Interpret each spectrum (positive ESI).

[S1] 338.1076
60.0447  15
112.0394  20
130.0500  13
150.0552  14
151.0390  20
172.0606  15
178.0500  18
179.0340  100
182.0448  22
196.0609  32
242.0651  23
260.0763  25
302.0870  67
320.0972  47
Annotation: Likely formula C12H19NO10 ([M+H]+, ion C12H20NO10+). Eluted at 149 s.
Peak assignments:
  320.0972: C12H18NO9+ loss of H2O
  302.0870: C12H16NO8+ loss of 2 H2O
  260.0763: C10H14NO7+ loss of C2H6O3
  242.0651: C10H12NO6+ loss of C2H8O4
  196.0609: C9H10NO4+
  182.0448: C8H8NO4+
  179.0340: C9H7O4+
  178.0500: C9H8NO3+
  172.0606: C7H10NO4+
  151.0390: C8H7O3+
  150.0552: C8H8NO2+
  130.0500: C5H8NO3+
  112.0394: C5H6NO2+
  60.0447: C2H6NO+

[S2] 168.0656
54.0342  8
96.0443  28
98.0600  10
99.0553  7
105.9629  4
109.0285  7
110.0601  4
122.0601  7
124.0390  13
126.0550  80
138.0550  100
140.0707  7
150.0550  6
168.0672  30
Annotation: The ion is C8H10NO3+. May be an in-source fragment. Eluted at 153 s.
Peak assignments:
  168.0672: precursor
  150.0550: C8H8NO2+ loss of H2O
  140.0707: C7H10NO2+ loss of CO
  138.0550: C7H8NO2+ loss of CH2O
  126.0550: C6H8NO2+ loss of C2H2O
  124.0390: C6H6NO2+ loss of C2H4O
  122.0601: C7H8NO+ loss of CH2O2
  110.0601: C6H8NO+ loss of C2H2O2
  109.0285: C6H5O2+ loss of C2H5NO
  98.0600: C5H8NO+ loss of C3H2O2
  96.0443: C5H6NO+ loss of C3H4O2
  54.0342: C3H4N+

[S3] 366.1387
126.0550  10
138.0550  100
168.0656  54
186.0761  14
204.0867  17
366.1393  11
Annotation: The ion is C14H24NO10+. Eluted at 152 s.
Peak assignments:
  366.1393: precursor
  204.0867: C8H14NO5+
  186.0761: C8H12NO4+
  168.0656: C8H10NO3+
  138.0550: C7H8NO2+
  126.0550: C6H8NO2+

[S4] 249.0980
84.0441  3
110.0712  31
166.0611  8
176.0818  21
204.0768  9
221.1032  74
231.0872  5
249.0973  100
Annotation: The ion is C11H13N4O3+. Eluted at 156 s.
Peak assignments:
  249.0973: precursor
  231.0872: C11H11N4O2+ loss of H2O
  221.1032: C10H13N4O2+ loss of CO
  204.0768: C10H10N3O2+ loss of CH3NO
  176.0818: C9H10N3O+ loss of C2H3NO2
  166.0611: C7H8N3O2+ loss of C4H5NO
  110.0712: C5H8N3+
  84.0441: C4H6NO+

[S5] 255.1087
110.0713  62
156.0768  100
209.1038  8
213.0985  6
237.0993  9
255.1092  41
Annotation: Level 3: related to the [M+H]+ ion of Ser-His, NC(CO)C(=O)NC(Cc1cnc[nH]1)C(=O)O, with +C (+12.0000 Da). Ion C10H15N4O4+, neutral C10H14N4O4. The scaffold is a hypothesis. Eluted at 148 s.
Peak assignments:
  255.1092: precursor
  209.1038: C9H13N4O2+ loss of CH2O2
  156.0768: C6H10N3O2+ loss of C4H5NO2
  110.0713: C5H8N3+

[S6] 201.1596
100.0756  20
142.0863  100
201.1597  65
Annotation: The ion is C10H21N2O2+. Eluted at 155 s.
Peak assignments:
  201.1597: precursor
  142.0863: C7H12NO2+ loss of C3H9N
  100.0756: C5H10NO+
Ranked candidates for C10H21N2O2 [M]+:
  0.14 CC(=O)CC(C[N+](C)(C)C)NC(C)=O (in silico)
  0.05 CC(=O)NC(=O)CCCC[N+](C)(C)C (in silico)
  0.81 none of these

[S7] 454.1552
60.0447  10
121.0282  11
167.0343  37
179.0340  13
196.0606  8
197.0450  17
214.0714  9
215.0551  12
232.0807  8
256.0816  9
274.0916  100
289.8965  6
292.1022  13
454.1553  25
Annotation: The ion is C17H28NO13+. Likely class: Organooxygen compounds. Eluted at 146 s.
Peak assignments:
  454.1553: precursor
  292.1022: C11H18NO8+
  274.0916: C11H16NO7+
  256.0816: C11H14NO6+
  232.0807: C9H14NO6+
  215.0551: C9H11O6+
  214.0714: C9H12NO5+
  197.0450: C9H9O5+
  196.0606: C9H10NO4+
  179.0340: C9H7O4+
  167.0343: C8H7O4+
  121.0282: C7H5O2+
  60.0447: C2H6NO+

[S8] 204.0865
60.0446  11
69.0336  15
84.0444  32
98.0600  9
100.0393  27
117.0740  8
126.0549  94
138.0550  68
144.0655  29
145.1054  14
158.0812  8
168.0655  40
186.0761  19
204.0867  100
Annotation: The ion is C8H14NO5+. Eluted at 158 s.
Peak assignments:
  204.0867: precursor
  186.0761: C8H12NO4+ loss of H2O
  168.0655: C8H10NO3+ loss of 2 H2O
  158.0812: C7H12NO3+ loss of CH2O2
  144.0655: C6H10NO3+ loss of C2H4O2
  138.0550: C7H8NO2+ loss of CH6O3
  126.0549: C6H8NO2+ loss of C2H6O3
  100.0393: C4H6NO2+
  98.0600: C5H8NO+
  84.0444: C4H6NO+
  69.0336: C4H5O+
  60.0446: C2H6NO+

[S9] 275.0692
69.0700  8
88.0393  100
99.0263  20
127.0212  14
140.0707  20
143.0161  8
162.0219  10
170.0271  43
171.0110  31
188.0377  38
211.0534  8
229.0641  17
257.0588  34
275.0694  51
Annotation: The ion is C10H15N2O5S+. Eluted at 151 s.
Peak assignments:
  275.0694: precursor
  257.0588: C10H13N2O4S+ loss of H2O
  229.0641: C9H13N2O3S+ loss of CH2O2
  211.0534: C9H11N2O2S+ loss of CH2O2 + H2O
  188.0377: C7H10NO3S+ loss of C3H5NO2
  171.0110: C7H7O3S+
  170.0271: C7H8NO2S+
  162.0219: C5H8NO3S+
  143.0161: C6H7O2S+
  140.0707: C7H10NO2+
  127.0212: C6H7OS+
  99.0263: C5H7S+
  88.0393: C3H6NO2+
  69.0700: C5H9+

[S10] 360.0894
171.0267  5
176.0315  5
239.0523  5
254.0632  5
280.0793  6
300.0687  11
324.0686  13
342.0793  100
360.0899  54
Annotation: Likely formula C12H19NO10 ([M+Na]+, ion C12H19NNaO10+). Another ion of the same compound would help confirm this. Eluted at 149 s.
Peak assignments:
  360.0899: precursor
  342.0793: C12H17NNaO9+ loss of H2O
  300.0687: C10H15NNaO8+ loss of C2H4O2
  280.0793: C11H15NNaO6+ loss of CH4O4
  254.0632: C9H13NNaO6+
  239.0523: C9H12NaO6+
  176.0315: C7H7NNaO3+
  171.0267: C5H8NaO5+

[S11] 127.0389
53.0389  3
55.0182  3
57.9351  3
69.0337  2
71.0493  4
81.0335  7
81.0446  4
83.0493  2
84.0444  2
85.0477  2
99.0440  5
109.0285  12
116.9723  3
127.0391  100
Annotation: The ion is C6H7O3+. May be an in-source fragment. Eluted at 148 s.
Peak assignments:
  127.0391: precursor
  109.0285: C6H5O2+ loss of H2O
  99.0440: C5H7O2+ loss of CO
  83.0493: C5H7O+ loss of CO2
  81.0335: C5H5O+ loss of CH2O2
  71.0493: C4H7O+ loss of C2O2
  69.0337: C4H5O+ loss of C2H2O2
  55.0182: C3H3O+ loss of C3H4O2
  53.0389: C4H5+ loss of C2H2O3

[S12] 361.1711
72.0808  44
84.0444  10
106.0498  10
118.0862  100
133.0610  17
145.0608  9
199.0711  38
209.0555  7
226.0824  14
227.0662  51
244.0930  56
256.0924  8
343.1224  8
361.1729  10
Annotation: Likely formula C14H24N4O7 ([M+H]+, ion C14H25N4O7+). Eluted at 159 s.
Peak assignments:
  361.1729: precursor
  256.0924: C10H14N3O5+
  244.0930: C9H14N3O5+
  227.0662: C9H11N2O5+
  226.0824: C9H12N3O4+
  199.0711: C8H11N2O4+
  145.0608: C5H9N2O3+
  133.0610: C4H9N2O3+
  118.0862: C5H12NO2+
  106.0498: C3H8NO3+
  84.0444: C4H6NO+
  72.0808: C4H10N+

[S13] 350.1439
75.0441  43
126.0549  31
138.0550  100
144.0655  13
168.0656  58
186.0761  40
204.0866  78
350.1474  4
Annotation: The ion is C14H24NO9+. Eluted at 148 s.
Peak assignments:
  350.1474: precursor
  204.0866: C8H14NO5+
  186.0761: C8H12NO4+
  168.0656: C8H10NO3+
  144.0655: C6H10NO3+
  138.0550: C7H8NO2+
  126.0549: C6H8NO2+
  75.0441: C3H7O2+

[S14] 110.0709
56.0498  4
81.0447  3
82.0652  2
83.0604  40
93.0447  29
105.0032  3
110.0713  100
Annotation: The ion is C5H8N3+. Eluted at 156 s.
Peak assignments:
  110.0713: precursor
  93.0447: C5H5N2+ loss of NH3
  83.0604: C4H7N2+ loss of HCN
  81.0447: C4H5N2+ loss of CH3N
  56.0498: C3H6N+ loss of C2H2N2

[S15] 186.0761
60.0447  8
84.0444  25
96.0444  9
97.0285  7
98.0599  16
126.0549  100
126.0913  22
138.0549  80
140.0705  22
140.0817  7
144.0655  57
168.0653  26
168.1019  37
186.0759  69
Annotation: The ion is C8H12NO4+. Eluted at 158 s.
Peak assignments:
  186.0759: precursor
  168.0653: C8H10NO3+ loss of H2O
  144.0655: C6H10NO3+ loss of C2H2O
  140.0705: C7H10NO2+ loss of CH2O2
  138.0549: C7H8NO2+ loss of CH4O2
  126.0549: C6H8NO2+ loss of C2H4O2
  98.0599: C5H8NO+ loss of C3H4O3
  97.0285: C5H5O2+ loss of C3H7NO2
  96.0444: C5H6NO+ loss of C3H6O3
  84.0444: C4H6NO+
  60.0447: C2H6NO+

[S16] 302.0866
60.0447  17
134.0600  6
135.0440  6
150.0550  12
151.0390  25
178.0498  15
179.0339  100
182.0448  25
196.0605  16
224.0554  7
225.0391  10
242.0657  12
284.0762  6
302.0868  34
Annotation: The ion is C12H16NO8+. Eluted at 149 s.
Peak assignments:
  302.0868: precursor
  284.0762: C12H14NO7+ loss of H2O
  242.0657: C10H12NO6+ loss of C2H4O2
  225.0391: C10H9O6+ loss of C2H7NO2
  224.0554: C10H10NO5+ loss of C2H6O3
  196.0605: C9H10NO4+
  182.0448: C8H8NO4+
  179.0339: C9H7O4+
  178.0498: C9H8NO3+
  151.0390: C8H7O3+
  150.0550: C8H8NO2+
  135.0440: C8H7O2+
  134.0600: C8H8NO+
  60.0447: C2H6NO+

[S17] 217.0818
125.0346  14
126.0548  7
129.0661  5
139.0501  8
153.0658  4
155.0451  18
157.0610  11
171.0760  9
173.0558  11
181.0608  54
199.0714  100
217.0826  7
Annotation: Likely formula C8H12N2O5 ([M+H]+, ion C8H13N2O5+). Eluted at 148 s.
Peak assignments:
  217.0826: precursor
  199.0714: C8H11N2O4+ loss of H2O
  181.0608: C8H9N2O3+ loss of 2 H2O
  173.0558: C6H9N2O4+ loss of C2H4O
  171.0760: C7H11N2O3+ loss of CH2O2
  157.0610: C6H9N2O3+ loss of C2H4O2
  155.0451: C6H7N2O3+ loss of C2H6O2
  153.0658: C7H9N2O2+ loss of CH2O2 + H2O
  139.0501: C6H7N2O2+ loss of C2H6O3
  129.0661: C5H9N2O2+ loss of C3H4O3
  126.0548: C6H8NO2+ loss of C2H5NO3
  125.0346: C5H5N2O2+ loss of C3H8O3

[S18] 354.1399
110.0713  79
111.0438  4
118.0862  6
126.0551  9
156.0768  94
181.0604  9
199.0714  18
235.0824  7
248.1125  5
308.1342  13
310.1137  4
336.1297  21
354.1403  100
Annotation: The ion is C14H20N5O6+. Eluted at 158 s.
Peak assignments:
  354.1403: precursor
  336.1297: C14H18N5O5+ loss of H2O
  310.1137: C12H16N5O5+ loss of C2H4O
  308.1342: C13H18N5O4+ loss of CH2O2
  248.1125: C10H18NO6+
  235.0824: C10H11N4O3+
  199.0714: C8H11N2O4+
  181.0604: C8H9N2O3+
  156.0768: C6H10N3O2+
  126.0551: C6H8NO2+
  118.0862: C5H12NO2+
  111.0438: C6H7O2+
  110.0713: C5H8N3+

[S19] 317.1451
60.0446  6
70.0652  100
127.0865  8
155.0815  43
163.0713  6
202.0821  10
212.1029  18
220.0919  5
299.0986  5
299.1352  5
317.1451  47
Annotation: Likely formula C12H20N4O6 ([M+H]+, ion C12H21N4O6+). Eluted at 151 s.
Peak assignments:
  317.1451: precursor
  299.1352: C12H19N4O5+ loss of H2O
  220.0919: C7H14N3O5+ loss of C5H7NO
  212.1029: C9H14N3O3+
  202.0821: C7H12N3O4+
  163.0713: C5H11N2O4+
  155.0815: C7H11N2O2+
  127.0865: C6H11N2O+
  70.0652: C4H8N+
  60.0446: C2H6NO+
Ranked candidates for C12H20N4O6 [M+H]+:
  0.24 O=C(CNC(=O)C1CCCN1)NCC(=O)NC(CO)C(=O)O (in silico)
  0.76 none of these

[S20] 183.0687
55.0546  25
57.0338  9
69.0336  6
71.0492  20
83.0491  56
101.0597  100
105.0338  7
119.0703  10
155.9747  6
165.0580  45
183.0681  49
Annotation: Likely formula C6H14O4S ([M+H]+, ion C6H15O4S+). Eluted at 152 s.
Peak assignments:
  183.0681: precursor
  165.0580: C6H13O3S+ loss of H2O
  119.0703: C5H11O3+ loss of CH4OS
  101.0597: C5H9O2+ loss of CH6O2S
  83.0491: C5H7O+
  71.0492: C4H7O+
  69.0336: C4H5O+
  57.0338: C3H5O+
  55.0546: C4H7+

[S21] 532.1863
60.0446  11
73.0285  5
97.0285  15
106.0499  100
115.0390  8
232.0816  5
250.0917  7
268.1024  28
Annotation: Precursor ion composition C19H34NO16+; no structure assigned. Eluted at 148 s.
Peak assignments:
  268.1024: C9H18NO8+
  250.0917: C9H16NO7+
  232.0816: C9H14NO6+
  115.0390: C5H7O3+
  106.0499: C3H8NO3+
  97.0285: C5H5O2+
  73.0285: C3H5O2+
  60.0446: C2H6NO+

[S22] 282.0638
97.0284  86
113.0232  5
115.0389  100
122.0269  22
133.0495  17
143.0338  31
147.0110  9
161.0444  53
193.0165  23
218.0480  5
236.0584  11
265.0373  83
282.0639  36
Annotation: Likely formula C9H15NO7S ([M+H]+, ion C9H16NO7S+). Eluted at 159 s.
Peak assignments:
  282.0639: precursor
  265.0373: C9H13O7S+ loss of NH3
  236.0584: C8H14NO5S+ loss of CH2O2
  218.0480: C8H12NO4S+ loss of CH2O2 + H2O
  193.0165: C6H9O5S+ loss of C3H7NO2
  161.0444: C6H9O5+
  147.0110: C5H7O3S+
  143.0338: C6H7O4+
  133.0495: C5H9O4+
  122.0269: C3H8NO2S+
  115.0389: C5H7O3+
  113.0232: C5H5O3+
  97.0284: C5H5O2+

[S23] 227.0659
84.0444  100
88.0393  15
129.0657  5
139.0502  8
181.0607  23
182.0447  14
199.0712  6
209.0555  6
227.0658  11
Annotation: The ion is C9H11N2O5+. Eluted at 158 s.
Peak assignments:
  227.0658: precursor
  209.0555: C9H9N2O4+ loss of H2O
  199.0712: C8H11N2O4+ loss of CO
  182.0447: C8H8NO4+ loss of CH3NO
  181.0607: C8H9N2O3+ loss of CH2O2
  139.0502: C6H7N2O2+ loss of C3H4O3
  129.0657: C5H9N2O2+ loss of C4H2O3
  88.0393: C3H6NO2+
  84.0444: C4H6NO+

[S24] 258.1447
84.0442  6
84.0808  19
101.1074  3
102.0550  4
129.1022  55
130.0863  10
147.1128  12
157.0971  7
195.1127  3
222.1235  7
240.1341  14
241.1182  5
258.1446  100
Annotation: The ion is C11H20N3O4+. Eluted at 156 s.
Peak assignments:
  258.1446: precursor
  241.1182: C11H17N2O4+ loss of NH3
  240.1341: C11H18N3O3+ loss of H2O
  222.1235: C11H16N3O2+ loss of 2 H2O
  195.1127: C10H15N2O2+ loss of CH5NO2
  157.0971: C7H13N2O2+
  147.1128: C6H15N2O2+
  130.0863: C6H12NO2+
  129.1022: C6H13N2O+
  102.0550: C4H8NO2+
  101.1074: C5H13N2+
  84.0808: C5H10N+
  84.0442: C4H6NO+

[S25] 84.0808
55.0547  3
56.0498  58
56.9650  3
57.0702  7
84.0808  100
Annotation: The ion is C5H10N+. Eluted at 151 s.
Peak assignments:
  84.0808: precursor
  57.0702: C4H9+ loss of HCN
  56.0498: C3H6N+ loss of C2H4
  55.0547: C4H7+ loss of CH3N

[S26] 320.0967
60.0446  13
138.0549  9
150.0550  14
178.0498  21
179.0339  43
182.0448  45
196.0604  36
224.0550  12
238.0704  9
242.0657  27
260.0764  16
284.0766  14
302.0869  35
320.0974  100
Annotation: The ion is C12H18NO9+. Eluted at 149 s.
Peak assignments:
  320.0974: precursor
  302.0869: C12H16NO8+ loss of H2O
  284.0766: C12H14NO7+ loss of 2 H2O
  260.0764: C10H14NO7+ loss of C2H4O2
  242.0657: C10H12NO6+ loss of C2H6O3
  238.0704: C11H12NO5+ loss of CH6O4
  224.0550: C10H10NO5+ loss of C2H8O4
  196.0604: C9H10NO4+
  182.0448: C8H8NO4+
  179.0339: C9H7O4+
  178.0498: C9H8NO3+
  150.0550: C8H8NO2+
  138.0549: C7H8NO2+
  60.0446: C2H6NO+

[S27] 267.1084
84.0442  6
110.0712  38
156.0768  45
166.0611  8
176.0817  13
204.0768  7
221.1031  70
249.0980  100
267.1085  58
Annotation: The ion is C11H15N4O4+. Likely class: Carboxylic acids and derivatives. Eluted at 155 s.
Peak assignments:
  267.1085: precursor
  249.0980: C11H13N4O3+ loss of H2O
  221.1031: C10H13N4O2+ loss of CH2O2
  204.0768: C10H10N3O2+ loss of CH5NO2
  176.0817: C9H10N3O+ loss of C2H5NO3
  166.0611: C7H8N3O2+
  156.0768: C6H10N3O2+
  110.0712: C5H8N3+
  84.0442: C4H6NO+
Ranked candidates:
  0.06 O=C1CCC(C(=O)NC(Cc2cnc[nH]2)C(=O)O)N1 as [M+H]+
  0.06 Glutamylhistidine, NC(CCC(=O)O)C(=O)NC(Cc1c[nH]cn1)C(=O)O as [M+H-H2O]+
  0.88 none of these

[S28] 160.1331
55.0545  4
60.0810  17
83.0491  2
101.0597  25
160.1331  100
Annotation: The ion is C8H18NO2+. Eluted at 158 s.
Peak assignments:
  160.1331: precursor
  101.0597: C5H9O2+ loss of C3H9N
  83.0491: C5H7O+ loss of C3H11NO
  60.0810: C3H10N+
  55.0545: C4H7+

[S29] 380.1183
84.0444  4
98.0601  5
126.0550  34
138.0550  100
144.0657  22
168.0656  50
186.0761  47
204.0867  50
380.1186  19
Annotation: The ion is C14H22NO11+. Likely class: Organooxygen compounds. Eluted at 147 s.
Peak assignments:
  380.1186: precursor
  204.0867: C8H14NO5+
  186.0761: C8H12NO4+
  168.0656: C8H10NO3+
  144.0657: C6H10NO3+
  138.0550: C7H8NO2+
  126.0550: C6H8NO2+
  98.0601: C5H8NO+
  84.0444: C4H6NO+

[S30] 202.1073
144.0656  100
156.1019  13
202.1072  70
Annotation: The ion is C9H16NO4+. Likely class: Carboxylic acids and derivatives. Eluted at 151 s.
Peak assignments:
  202.1072: precursor
  156.1019: C8H14NO2+ loss of CH2O2
  144.0656: C6H10NO3+ loss of C3H6O

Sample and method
Source: Homo sapiens
Material: meconium
Method: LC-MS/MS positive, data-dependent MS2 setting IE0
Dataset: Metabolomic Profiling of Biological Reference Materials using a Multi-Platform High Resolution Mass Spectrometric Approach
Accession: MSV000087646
